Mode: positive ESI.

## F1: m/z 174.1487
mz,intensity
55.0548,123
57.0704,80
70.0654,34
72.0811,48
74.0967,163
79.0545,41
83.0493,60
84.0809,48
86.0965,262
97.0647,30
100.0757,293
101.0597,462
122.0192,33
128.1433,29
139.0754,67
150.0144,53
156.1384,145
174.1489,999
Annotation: Likely formula C9H19NO2 ([M+H]+, ion C9H20NO2+). Confidence 0.93. Observed at 0.5 min.
Peak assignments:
  174.1489 = C9H20NO2+ precursor
  156.1384 = C9H18NO+ (loss of H2O)
  128.1433 = C8H18N+ (loss of CH2O2)
  101.0597 = C5H9O2+ (loss of C4H11N)
  100.0757 = C5H10NO+ (loss of C4H10O)
  97.0647 = C6H9O+ (loss of C3H11NO)
  86.0965 = C5H12N+ (loss of C4H8O2)
  84.0809 = C5H10N+ (loss of C4H10O2)
  83.0493 = C5H7O+ (loss of C4H13NO)
  79.0545 = C6H7+ (loss of C3H13NO2)
  74.0967 = C4H12N+
  72.0811 = C4H10N+
  70.0654 = C4H8N+
  57.0704 = C4H9+
  55.0548 = C4H7+

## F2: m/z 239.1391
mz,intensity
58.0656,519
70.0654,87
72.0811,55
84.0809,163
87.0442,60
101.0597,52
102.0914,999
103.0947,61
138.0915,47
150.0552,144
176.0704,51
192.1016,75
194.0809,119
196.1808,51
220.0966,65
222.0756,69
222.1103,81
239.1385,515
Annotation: The ion is C12H19N2O3+. Confidence 0.99. Observed at 0.5 min.
Peak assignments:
  239.1385 = C12H19N2O3+ precursor
  194.0809 = C10H12NO3+ (loss of C2H7N)
  192.1016 = C11H14NO2+ (loss of CH5NO)
  176.0704 = C10H10NO2+ (loss of C2H9NO)
  150.0552 = C8H8NO2+ (loss of C4H11NO)
  138.0915 = C8H12NO+
  102.0914 = C5H12NO+
  101.0597 = C5H9O2+
  87.0442 = C4H7O2+
  84.0809 = C5H10N+
  72.0811 = C4H10N+
  70.0654 = C4H8N+
  58.0656 = C3H8N+

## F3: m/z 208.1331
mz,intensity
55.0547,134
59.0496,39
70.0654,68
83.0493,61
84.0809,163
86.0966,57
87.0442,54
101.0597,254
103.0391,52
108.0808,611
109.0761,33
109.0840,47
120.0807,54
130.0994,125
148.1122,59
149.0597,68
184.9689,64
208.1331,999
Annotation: The ion is C12H18NO2+. Confidence 0.97. Observed at 0.6 min.
Peak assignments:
  208.1331 = C12H18NO2+ precursor
  149.0597 = C9H9O2+ (loss of C3H9N)
  148.1122 = C10H14N+ (loss of C2H4O2)
  120.0807 = C8H10N+ (loss of C4H8O2)
  108.0808 = C7H10N+
  101.0597 = C5H9O2+
  87.0442 = C4H7O2+
  86.0966 = C5H12N+
  84.0809 = C5H10N+
  83.0493 = C5H7O+
  70.0654 = C4H8N+
  59.0496 = C3H7O+
  55.0547 = C4H7+

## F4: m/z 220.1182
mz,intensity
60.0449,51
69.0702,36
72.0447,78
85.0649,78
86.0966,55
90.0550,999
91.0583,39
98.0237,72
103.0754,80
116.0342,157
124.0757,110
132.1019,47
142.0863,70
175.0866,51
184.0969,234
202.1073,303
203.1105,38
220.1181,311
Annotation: pantothenic acid, C9H17NO5, [M+H]+, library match (level 2). SMILES C(CC(=O)O)NC(=O)C(O)C(C)(C)CO Isomers are not excluded. Observed at 0.6 min.
Peak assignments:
  220.1181 = C9H18NO5+ precursor
  202.1073 = C9H16NO4+ (loss of H2O)
  184.0969 = C9H14NO3+ (loss of 2 H2O)
  142.0863 = C7H12NO2+ (loss of C2H6O3)
  124.0757 = C7H10NO+ (loss of C2H8O4)
  116.0342 = C4H6NO3+ (*C(=O)NCCC(=O)O)
  103.0754 = C5H11O2+ (*C(O)C(C)(C)CO)
  98.0237 = C4H4NO2+
  90.0550 = C3H8NO2+
  86.0966 = C5H12N+
  85.0649 = C5H9O+
  72.0447 = C3H6NO+
  69.0702 = C5H9+

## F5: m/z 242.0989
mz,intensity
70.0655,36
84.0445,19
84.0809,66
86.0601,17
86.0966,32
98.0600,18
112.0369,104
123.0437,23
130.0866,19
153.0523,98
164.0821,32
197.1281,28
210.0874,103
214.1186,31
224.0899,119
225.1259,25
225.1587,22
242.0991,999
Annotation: Likely formula C9H17NO5 ([M+Na]+, ion C9H17NNaO5+). Confidence 0.98. Observed at 0.6 min.
Chance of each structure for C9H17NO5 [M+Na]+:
  pantothenic acid, CC(C)(CO)C(O)C(=O)NCCC(=O)O, p=28%
  not listed, p=72%
Peak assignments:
  242.0991 = C9H17NNaO5+ precursor
  224.0899 = C9H15NNaO4+ (loss of H2O)
  153.0523 = C6H10NaO3+ (loss of C3H7NO2)
  130.0866 = C6H12NO2+
  123.0437 = C7H7O2+
  112.0369 = C3H7NNaO2+
  98.0600 = C5H8NO+
  86.0966 = C5H12N+
  86.0601 = C4H8NO+
  84.0809 = C5H10N+
  84.0445 = C4H6NO+
  70.0655 = C4H8N+

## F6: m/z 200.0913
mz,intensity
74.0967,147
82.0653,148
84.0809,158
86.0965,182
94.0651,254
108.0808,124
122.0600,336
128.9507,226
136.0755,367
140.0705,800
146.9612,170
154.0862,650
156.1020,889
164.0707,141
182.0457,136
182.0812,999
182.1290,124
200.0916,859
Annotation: The ion is C9H14NO4+. Confidence 1.00. Observed at 0.6 min.
Peak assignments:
  200.0916 = C9H14NO4+ precursor
  182.0812 = C9H12NO3+ (loss of H2O)
  164.0707 = C9H10NO2+ (loss of 2 H2O)
  156.1020 = C8H14NO2+ (loss of CO2)
  154.0862 = C8H12NO2+ (loss of CH2O2)
  140.0705 = C7H10NO2+ (loss of C2H4O2)
  136.0755 = C8H10NO+ (loss of CH2O2 + H2O)
  122.0600 = C7H8NO+ (loss of C2H6O3)
  108.0808 = C7H10N+ (loss of C2H4O4)
  94.0651 = C6H8N+
  86.0965 = C5H12N+
  84.0809 = C5H10N+
  82.0653 = C5H8N+

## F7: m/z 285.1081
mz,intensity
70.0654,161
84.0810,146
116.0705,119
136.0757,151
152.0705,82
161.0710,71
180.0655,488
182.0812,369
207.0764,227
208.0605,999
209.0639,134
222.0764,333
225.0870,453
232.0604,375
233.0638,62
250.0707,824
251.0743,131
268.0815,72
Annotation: The ion is C12H17N2O6+. Confidence 0.99. Observed at 0.6 min.
Peak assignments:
  268.0815 = C12H14NO6+ (loss of NH3)
  250.0707 = C12H12NO5+ (loss of H2O + NH3)
  232.0604 = C12H10NO4+ (loss of 2 H2O + NH3)
  225.0870 = C10H13N2O4+ (loss of C2H4O2)
  222.0764 = C11H12NO4+ (loss of CH5NO2)
  208.0605 = C10H10NO4+ (loss of C2H7NO2)
  207.0764 = C10H11N2O3+ (loss of C2H6O3)
  182.0812 = C9H12NO3+
  180.0655 = C9H10NO3+
  161.0710 = C9H9N2O+
  152.0705 = C8H10NO2+
  136.0757 = C8H10NO+
  116.0705 = C5H10NO2+
  84.0810 = C5H10N+
  70.0654 = C4H8N+

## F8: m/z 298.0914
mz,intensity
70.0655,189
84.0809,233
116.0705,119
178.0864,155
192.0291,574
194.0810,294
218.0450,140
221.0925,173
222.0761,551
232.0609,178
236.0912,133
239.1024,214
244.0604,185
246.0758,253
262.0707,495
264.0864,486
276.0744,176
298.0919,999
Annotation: Best ion formula, uncertain: C13H16NO7+. Confidence 0.54. Observed at 0.6 min.
Peak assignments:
  298.0919 = C13H16NO7+ precursor
  262.0707 = C13H12NO5+ (loss of 2 H2O)
  244.0604 = C13H10NO4+ (loss of 3 H2O)
  236.0912 = C12H14NO4+ (loss of CH2O3)
  232.0609 = C12H10NO4+ (loss of CH6O3)
  222.0761 = C11H12NO4+ (loss of C2H4O3)
  218.0450 = C11H8NO4+ (loss of C2H8O3)
  194.0810 = C10H12NO3+
  192.0291 = C9H6NO4+
  178.0864 = C10H12NO2+
  116.0705 = C5H10NO2+
  84.0809 = C5H10N+
  70.0655 = C4H8N+

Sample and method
Species: Mus musculus
Acquired on: Q Exactive
Study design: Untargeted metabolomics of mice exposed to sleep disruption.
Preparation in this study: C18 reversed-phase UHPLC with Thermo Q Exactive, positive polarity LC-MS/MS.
Treatment: sleep disruption (group not specified)
Strain: C57BL/6N
Method: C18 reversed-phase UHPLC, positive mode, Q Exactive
Study: ONR MouseStudy
Tags: Sleep disruption
